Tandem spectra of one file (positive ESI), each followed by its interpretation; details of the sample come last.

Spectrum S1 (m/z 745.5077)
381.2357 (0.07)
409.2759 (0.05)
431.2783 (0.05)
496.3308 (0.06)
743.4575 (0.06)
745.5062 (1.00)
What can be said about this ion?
Unknown. Eluted at 698 s.

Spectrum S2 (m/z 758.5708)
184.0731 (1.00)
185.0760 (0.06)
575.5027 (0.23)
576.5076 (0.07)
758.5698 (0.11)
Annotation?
Level 3: PC 34:2 | C42H80NO8P | [M+H]+. Eluted at 790 s.
Peak assignments: 758.5698 = C42H81NO8P+ precursor | 575.5027 = C37H67O4+ | 184.0731 = C5H15NO4P+

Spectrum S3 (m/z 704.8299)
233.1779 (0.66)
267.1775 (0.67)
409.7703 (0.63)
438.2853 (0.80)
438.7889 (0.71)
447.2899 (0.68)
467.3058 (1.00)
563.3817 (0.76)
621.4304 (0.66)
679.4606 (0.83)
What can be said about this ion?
Unassigned. Eluted at 741 s.

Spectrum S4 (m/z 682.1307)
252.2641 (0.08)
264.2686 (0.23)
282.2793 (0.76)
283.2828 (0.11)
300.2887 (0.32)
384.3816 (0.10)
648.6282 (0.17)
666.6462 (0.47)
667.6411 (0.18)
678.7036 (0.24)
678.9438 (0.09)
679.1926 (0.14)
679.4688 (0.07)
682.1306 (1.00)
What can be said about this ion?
Unassigned. Eluted at 695 s.

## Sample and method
Source given for the study: food metagenome
MS platform: maXis
Study design: Untargeted metabolomics of a plate of diverse complex foods from the Global FoodOmics project, extracted with ethanol. The runs cover many different foods with no controlled comparison, plus solvent blanks and a standard mix.
Preparation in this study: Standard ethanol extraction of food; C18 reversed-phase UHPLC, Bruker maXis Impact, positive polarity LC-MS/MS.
Run details: method: C18 RP-UHPLC, maXis Impact, positive LC-MS/MS; extract: ethanol; material: White_potato_french_fries_NS_as_to_from_fresh_or_frozen
Data set: GFOP - Food - Plate13 complex
MassIVE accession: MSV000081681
